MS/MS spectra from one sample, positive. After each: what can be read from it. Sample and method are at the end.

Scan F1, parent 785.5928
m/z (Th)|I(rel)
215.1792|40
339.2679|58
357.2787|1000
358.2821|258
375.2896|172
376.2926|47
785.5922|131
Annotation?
Composition C48H81O8+; not identified further. Estimated probability 1.00. RT 5.5 min.

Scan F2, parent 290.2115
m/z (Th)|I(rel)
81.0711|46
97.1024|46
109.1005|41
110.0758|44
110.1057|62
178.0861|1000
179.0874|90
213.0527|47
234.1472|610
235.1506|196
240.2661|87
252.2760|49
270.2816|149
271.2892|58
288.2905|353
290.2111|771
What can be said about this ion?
Composition C18H28NO2+; not identified further. Estimated probability 0.96. RT 5.6 min.

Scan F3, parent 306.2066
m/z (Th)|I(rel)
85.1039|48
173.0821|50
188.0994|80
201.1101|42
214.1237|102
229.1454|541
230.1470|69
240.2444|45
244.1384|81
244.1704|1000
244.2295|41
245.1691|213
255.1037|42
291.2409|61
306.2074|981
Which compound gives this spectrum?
Not annotated. RT 5.7 min.

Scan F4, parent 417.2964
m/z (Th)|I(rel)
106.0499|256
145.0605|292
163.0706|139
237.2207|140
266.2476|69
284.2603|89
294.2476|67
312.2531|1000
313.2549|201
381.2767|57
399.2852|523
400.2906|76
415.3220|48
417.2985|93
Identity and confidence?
Ion C21H41N2O6+, likely [M+H]+ of C21H40N2O6; structure open. Estimated probability 0.99. RT 5.8 min.
Possible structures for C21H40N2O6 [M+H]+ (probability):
CCCCCCCCCCCCCC(O)CC(=O)NCC(=O)NC(CO)C(=O)O (in silico) 0.20
CC(C)CCCCCCCCCCC(O)CC(=O)NCC(=O)NC(CO)C(=O)O (in silico) 0.04
other 0.76

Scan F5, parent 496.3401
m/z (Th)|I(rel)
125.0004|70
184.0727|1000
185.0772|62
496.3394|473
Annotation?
Lipid: LPC 16:0 (C24H50NO7P, [M+H]+). Branching and the place of the chain on the backbone are not determined. RT 5.9 min.

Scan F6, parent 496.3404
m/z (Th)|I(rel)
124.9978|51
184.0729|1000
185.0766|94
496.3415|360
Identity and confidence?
Composition C24H51NO7P+; not identified further. Estimated probability 0.99. RT 5.9 min.

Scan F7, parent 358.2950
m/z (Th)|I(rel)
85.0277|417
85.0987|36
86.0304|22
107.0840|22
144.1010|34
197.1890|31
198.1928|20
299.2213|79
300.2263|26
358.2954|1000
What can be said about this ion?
[M+H]+ of CAR 13:0, C20H39NO4 (rule-based lipid annotation). RT 5.9 min.

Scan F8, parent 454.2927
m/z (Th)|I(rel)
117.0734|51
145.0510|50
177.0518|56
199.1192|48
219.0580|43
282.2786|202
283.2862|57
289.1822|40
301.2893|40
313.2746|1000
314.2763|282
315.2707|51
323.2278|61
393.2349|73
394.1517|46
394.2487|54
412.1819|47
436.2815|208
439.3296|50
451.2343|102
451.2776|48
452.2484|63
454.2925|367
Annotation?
LPE 16:0, C21H44NO7P, [M+H]+; lysophosphatidylethanolamine by its class-specific fragments. RT 5.9 min.

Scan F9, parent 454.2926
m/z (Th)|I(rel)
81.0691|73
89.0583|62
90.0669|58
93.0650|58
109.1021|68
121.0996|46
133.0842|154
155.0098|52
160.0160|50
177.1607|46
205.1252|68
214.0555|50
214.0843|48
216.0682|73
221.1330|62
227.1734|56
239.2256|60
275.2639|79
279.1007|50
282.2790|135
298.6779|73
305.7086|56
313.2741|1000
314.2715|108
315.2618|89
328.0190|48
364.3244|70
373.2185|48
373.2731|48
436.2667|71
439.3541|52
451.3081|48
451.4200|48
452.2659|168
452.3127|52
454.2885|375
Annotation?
Lipid: LPE 16:0 (C21H44NO7P, [M+H]+). RT 5.9 min.

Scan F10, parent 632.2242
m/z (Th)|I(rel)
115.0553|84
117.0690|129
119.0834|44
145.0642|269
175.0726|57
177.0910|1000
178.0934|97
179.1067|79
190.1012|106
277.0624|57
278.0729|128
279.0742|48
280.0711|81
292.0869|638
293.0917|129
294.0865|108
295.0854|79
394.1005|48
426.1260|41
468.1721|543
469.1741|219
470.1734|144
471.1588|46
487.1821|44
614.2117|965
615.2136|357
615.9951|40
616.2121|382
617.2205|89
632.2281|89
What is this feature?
Formula C32H28F3N7O4 ([M+H]+), rings plus double bonds: 21. No structure assigned. RT 5.9 min.

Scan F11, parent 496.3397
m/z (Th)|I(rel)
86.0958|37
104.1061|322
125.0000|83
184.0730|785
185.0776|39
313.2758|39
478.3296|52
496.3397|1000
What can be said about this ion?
Level 3: LPC 16:0 | C24H50NO7P | [M+H]+. RT 6.0 min.

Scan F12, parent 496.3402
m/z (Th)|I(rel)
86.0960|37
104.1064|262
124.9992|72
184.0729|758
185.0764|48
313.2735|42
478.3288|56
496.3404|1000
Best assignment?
Level 3: LPC 16:0 | C24H50NO7P | [M+H]+. Branching and the place of the chain on the backbone are not determined. RT 6.0 min.

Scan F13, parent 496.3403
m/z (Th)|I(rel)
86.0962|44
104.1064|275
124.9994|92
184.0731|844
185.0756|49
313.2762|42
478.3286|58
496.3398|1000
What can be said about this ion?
Fragments are those of a lysophosphatidylcholine. Mass fits LPC 16:0, C24H50NO7P, as [M+H]+. RT 6.0 min.

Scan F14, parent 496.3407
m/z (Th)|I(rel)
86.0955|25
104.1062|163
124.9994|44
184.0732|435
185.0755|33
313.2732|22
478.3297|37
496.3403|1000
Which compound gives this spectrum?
[M+H]+ of LPC 16:0, C24H50NO7P (rule-based lipid annotation). RT 6.0 min.

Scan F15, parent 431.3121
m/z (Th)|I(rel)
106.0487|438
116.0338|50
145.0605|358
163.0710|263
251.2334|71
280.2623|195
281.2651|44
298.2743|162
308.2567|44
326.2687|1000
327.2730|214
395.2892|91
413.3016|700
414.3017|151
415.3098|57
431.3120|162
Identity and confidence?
Ion C22H43N2O6+, likely [M+H]+ of C22H42N2O6; structure open. Estimated probability 1.00. RT 6.0 min.
Possible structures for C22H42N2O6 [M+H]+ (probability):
N-3-hydroxy-13-methyl-hexadecanoyl glycyl-serine, CC(C)CCCCCCCCCCCC(O)CC(=O)NCC(=O)NC(CO)C(=O)O 0.46
CCCCCCCCCCCCCCC(O)CC(=O)NCC(=O)NC(CO)C(=O)O (in silico) 0.04
other 0.50

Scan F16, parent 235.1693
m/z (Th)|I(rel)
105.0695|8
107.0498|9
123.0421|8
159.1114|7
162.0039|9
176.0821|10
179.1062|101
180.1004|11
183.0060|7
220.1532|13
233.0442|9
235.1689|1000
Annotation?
Ion C15H23O2+, likely [M+H]+ of C15H22O2; structure open. Estimated probability 0.92. RT 6.0 min.
Possible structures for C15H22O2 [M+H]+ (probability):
heptyl 2-methylbenzoate, CCCCCCCOC(=O)c1ccccc1C 0.17
CCc1ccc(C(=O)OC(CC)C(C)C)cc1 0.04
other 0.79

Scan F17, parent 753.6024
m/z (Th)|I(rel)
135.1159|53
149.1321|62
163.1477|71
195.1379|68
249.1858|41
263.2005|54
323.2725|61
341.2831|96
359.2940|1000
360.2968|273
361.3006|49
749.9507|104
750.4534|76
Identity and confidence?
Composition C48H81O6+; not identified further. Likely class: Steroids and steroid derivatives. Estimated probability 1.00. RT 6.3 min.

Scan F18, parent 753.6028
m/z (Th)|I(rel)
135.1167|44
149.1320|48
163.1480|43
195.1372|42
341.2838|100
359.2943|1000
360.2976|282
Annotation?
Composition C48H81O6+; not identified further. Likely class: Steroids and steroid derivatives. Estimated probability 1.00. RT 6.4 min.

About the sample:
Organism or sample type: Homo sapiens
Acquired on: maXis impact HD
Study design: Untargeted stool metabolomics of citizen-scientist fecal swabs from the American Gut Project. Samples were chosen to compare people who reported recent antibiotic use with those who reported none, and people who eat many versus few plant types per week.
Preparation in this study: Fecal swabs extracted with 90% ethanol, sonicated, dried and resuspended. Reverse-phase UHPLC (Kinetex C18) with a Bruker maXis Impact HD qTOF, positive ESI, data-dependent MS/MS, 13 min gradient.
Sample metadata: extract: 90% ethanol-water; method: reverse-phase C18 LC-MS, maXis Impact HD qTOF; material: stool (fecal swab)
Data set: American Gut Phase 1 - Metabolomics
Tags: human, stool, fecal, metabolome
